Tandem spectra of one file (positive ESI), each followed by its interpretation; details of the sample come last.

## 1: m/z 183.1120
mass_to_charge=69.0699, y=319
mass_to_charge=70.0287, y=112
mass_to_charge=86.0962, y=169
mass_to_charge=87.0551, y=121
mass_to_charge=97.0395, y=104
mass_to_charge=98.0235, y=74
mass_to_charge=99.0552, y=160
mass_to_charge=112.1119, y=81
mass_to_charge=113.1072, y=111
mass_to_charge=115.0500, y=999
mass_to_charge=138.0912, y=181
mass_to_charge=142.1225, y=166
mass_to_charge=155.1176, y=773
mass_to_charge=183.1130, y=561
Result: Ion formula probably C9H15N2O2+. Eluted at 8.4 min.
Peak assignments: 69.0699 C5H9+; 70.0287 C3H4NO+; 86.0962 C5H12N+; 87.0551 C3H7N2O+; 97.0395 C4H5N2O+; 98.0235 C4H4NO2+; 99.0552 C4H7N2O+; 112.1119 C7H14N+; 113.1072 C6H13N2+; 115.0500 C4H7N2O2+; 138.0912 C8H12NO+; 155.1176 C8H15N2O+; 183.1130 C9H15N2O2+ (precursor)

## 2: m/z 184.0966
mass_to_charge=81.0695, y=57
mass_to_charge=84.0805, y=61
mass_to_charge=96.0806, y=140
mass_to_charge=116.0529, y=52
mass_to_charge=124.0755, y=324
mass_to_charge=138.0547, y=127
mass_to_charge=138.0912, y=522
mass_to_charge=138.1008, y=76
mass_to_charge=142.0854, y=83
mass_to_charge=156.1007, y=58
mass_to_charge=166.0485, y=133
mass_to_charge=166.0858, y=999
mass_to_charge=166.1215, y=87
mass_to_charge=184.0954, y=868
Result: The ion is C9H14NO3+. Eluted at 8.5 min.
Peak assignments: 81.0695 C6H9+; 84.0805 C5H10N+; 96.0806 C6H10N+; 124.0755 C7H10NO+; 138.0547 C7H8NO2+; 138.0912 C8H12NO+; 142.0854 C7H12NO2+; 156.1007 C8H14NO2+; 166.0858 C9H12NO2+; 184.0954 C9H14NO3+ (precursor)

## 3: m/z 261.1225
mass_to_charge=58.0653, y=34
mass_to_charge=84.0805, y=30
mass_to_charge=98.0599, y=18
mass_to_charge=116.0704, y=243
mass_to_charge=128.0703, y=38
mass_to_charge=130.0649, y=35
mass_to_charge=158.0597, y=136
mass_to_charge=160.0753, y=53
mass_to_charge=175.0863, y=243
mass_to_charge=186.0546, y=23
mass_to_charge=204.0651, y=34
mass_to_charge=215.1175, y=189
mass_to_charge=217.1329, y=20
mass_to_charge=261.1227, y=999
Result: C14H17N2O3+; most likely C14H16N2O3 as [M+H]+. No structure assigned. Eluted at 8.6 min.
Peak assignments: 58.0653 C3H8N+; 84.0805 C5H10N+; 98.0599 C5H8NO+; 116.0704 C5H10NO2+; 128.0703 C6H10NO2+; 130.0649 C9H8N+; 158.0597 C10H8NO+; 160.0753 C10H10NO+; 175.0863 C10H11N2O+; 186.0546 C11H8NO2+; 204.0651 C11H10NO3+; 215.1175 C13H15N2O+; 217.1329 C13H17N2O+; 261.1227 C14H17N2O3+ (precursor)
Ranked candidates for C14H16N2O3 [M+H]+: CC1(C)NC(C(=O)O)CC12C(O)=Nc1ccccc12 (in silico) (0.13); CCC1NC(C(=O)O)CC12C(=O)Nc1ccccc12 (in silico) (0.05); not listed (0.82)

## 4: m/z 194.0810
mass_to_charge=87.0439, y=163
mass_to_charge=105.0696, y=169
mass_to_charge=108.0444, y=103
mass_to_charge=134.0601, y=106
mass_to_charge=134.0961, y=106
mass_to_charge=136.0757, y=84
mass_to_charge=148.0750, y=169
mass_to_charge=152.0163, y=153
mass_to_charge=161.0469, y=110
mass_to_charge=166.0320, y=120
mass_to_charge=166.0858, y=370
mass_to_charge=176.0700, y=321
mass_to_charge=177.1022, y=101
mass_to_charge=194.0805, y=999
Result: The ion is C10H12NO3+. Eluted at 8.6 min.
Peak assignments: 87.0439 C4H7O2+; 105.0696 C8H9+; 108.0444 C6H6NO+; 134.0601 C8H8NO+; 136.0757 C8H10NO+; 148.0750 C9H10NO+; 161.0469 C9H7NO2+•; 166.0858 C9H12NO2+; 176.0700 C10H10NO2+; 194.0805 C10H12NO3+ (precursor)

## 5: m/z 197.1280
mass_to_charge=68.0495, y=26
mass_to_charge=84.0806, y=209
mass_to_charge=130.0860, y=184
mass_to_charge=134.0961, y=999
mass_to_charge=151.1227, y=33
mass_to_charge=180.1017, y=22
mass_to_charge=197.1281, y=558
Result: The ion is C10H17N2O2+. Class: Carboxylic acids and derivatives. Eluted at 8.6 min.
Peak assignments: 84.0806 C5H10N+; 130.0860 C6H12NO2+; 134.0961 C9H12N+; 197.1281 C10H17N2O2+ (precursor)

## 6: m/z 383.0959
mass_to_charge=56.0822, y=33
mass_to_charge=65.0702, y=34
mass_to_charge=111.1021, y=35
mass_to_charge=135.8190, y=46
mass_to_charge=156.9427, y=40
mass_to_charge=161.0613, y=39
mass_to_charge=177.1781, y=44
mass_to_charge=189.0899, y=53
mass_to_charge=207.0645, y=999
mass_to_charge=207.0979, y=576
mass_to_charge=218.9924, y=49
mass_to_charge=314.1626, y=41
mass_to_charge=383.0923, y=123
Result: Unknown. Eluted at 8.8 min.

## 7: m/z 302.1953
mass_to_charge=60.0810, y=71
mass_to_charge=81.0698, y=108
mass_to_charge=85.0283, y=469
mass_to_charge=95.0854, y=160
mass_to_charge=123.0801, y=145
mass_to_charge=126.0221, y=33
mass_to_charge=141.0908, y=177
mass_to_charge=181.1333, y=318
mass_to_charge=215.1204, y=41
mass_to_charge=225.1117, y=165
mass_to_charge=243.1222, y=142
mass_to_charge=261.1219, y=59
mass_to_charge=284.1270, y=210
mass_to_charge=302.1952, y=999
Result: Lipid: CAR 8:1;O (C15H27NO5, [M+H]+). Eluted at 8.5 min.
Peak assignments: 60.0810 C3H10N+; 81.0698 C6H9+; 85.0283 C4H5O2+; 95.0854 C7H11+; 123.0801 C8H11O+; 141.0908 C8H13O2+; 225.1117 C12H17O4+; 243.1222 C12H19O5+; 302.1952 C15H28NO5+ (precursor)

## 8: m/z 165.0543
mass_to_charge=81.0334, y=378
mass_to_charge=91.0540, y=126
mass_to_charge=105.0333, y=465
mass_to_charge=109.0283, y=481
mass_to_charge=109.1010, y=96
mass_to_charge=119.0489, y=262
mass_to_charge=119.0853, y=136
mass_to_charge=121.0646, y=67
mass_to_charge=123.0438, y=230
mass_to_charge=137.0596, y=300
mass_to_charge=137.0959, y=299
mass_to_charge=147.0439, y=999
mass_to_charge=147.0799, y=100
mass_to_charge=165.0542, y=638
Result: The ion is C9H9O3+. Eluted at 8.5 min.
Peak assignments: 81.0334 C5H5O+; 91.0540 C7H7+; 105.0333 C7H5O+; 109.0283 C6H5O2+; 119.0489 C8H7O+; 121.0646 C8H9O+; 123.0438 C7H7O2+; 137.0596 C8H9O2+; 147.0439 C9H7O2+; 165.0542 C9H9O3+ (precursor)

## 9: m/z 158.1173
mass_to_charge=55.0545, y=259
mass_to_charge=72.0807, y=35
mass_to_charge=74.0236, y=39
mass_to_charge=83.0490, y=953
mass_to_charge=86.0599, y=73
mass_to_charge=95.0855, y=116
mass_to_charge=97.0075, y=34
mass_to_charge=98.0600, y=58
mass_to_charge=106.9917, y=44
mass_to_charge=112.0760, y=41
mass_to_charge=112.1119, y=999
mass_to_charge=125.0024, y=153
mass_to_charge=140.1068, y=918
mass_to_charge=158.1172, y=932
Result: C8H16NO2+; most likely C8H15NO2 as [M+H]+. No structure assigned. Eluted at 8.5 min.
Peak assignments: 55.0545 C4H7+; 83.0490 C5H7O+; 86.0599 C4H8NO+; 95.0855 C7H11+; 98.0600 C5H8NO+; 112.0760 C6H10NO+; 112.1119 C7H14N+; 140.1068 C8H14NO+; 158.1172 C8H16NO2+ (precursor)
Ranked candidates for C8H15NO2 [M+H]+: N-(2-hydroxypropyl)-2-methylbut-2-enamide, CC=C(C)C(=O)NCC(C)O (0.10); N-(3-hydroxypropyl)-2-methylbut-2-enamide, CC=C(C)C(=O)NCCCO (0.06); not listed (0.84)

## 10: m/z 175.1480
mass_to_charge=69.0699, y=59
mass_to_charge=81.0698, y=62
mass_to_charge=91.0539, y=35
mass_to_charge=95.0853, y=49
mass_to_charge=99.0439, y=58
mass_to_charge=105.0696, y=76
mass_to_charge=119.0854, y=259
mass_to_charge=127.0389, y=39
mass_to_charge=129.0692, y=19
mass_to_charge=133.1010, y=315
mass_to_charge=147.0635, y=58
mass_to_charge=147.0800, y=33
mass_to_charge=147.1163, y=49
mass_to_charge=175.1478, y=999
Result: The ion is C13H19+. Eluted at 8.8 min.
Peak assignments: 69.0699 C5H9+; 81.0698 C6H9+; 91.0539 C7H7+; 95.0853 C7H11+; 105.0696 C8H9+; 119.0854 C9H11+; 133.1010 C10H13+; 147.1163 C11H15+; 175.1478 C13H19+ (precursor)
Ranked candidates for C13H20O [M+H-H2O]+: 2,5,5-trimethyl-1,3,6,7-tetrahydronaphthalen-2-ol, CC1(O)CC=C2C(=CCCC2(C)C)C1 (0.12); CC1=CC2=CC(O)CC(C)(C)C2CC1 (in silico) (0.03); not listed (0.85)

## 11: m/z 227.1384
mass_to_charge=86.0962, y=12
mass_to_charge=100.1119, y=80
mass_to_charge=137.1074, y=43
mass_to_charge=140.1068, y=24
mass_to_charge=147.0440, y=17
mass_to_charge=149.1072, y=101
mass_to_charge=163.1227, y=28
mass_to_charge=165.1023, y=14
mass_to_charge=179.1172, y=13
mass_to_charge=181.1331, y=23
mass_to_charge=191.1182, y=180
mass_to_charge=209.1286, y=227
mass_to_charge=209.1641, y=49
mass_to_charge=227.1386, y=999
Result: C11H19N2O3+; most likely C11H18N2O3 as [M+H]+. No structure assigned. Class: Diazines. Eluted at 8.7 min.
Peak assignments: 86.0962 C5H12N+; 100.1119 C6H14N+; 137.1074 C8H13N2+; 140.1068 C8H14NO+; 149.1072 C9H13N2+; 163.1227 C10H15N2+; 165.1023 C9H13N2O+; 179.1172 C10H15N2O+; 181.1331 C10H17N2O+; 191.1182 C11H15N2O+; 209.1286 C11H17N2O2+; 227.1386 C11H19N2O3+ (precursor)

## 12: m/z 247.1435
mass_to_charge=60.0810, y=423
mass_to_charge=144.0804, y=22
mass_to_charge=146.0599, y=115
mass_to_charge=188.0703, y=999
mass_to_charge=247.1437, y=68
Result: The ion is C14H19N2O2+. Eluted at 8.7 min.
Peak assignments: 60.0810 C3H10N+; 146.0599 C9H8NO+; 188.0703 C11H10NO2+; 247.1437 C14H19N2O2+ (precursor)

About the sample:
Species: Homo sapiens
Run details: material: urine; method: LC-MS/MS positive, data-dependent MS2 setting IE2; treatment: smokers
Dataset: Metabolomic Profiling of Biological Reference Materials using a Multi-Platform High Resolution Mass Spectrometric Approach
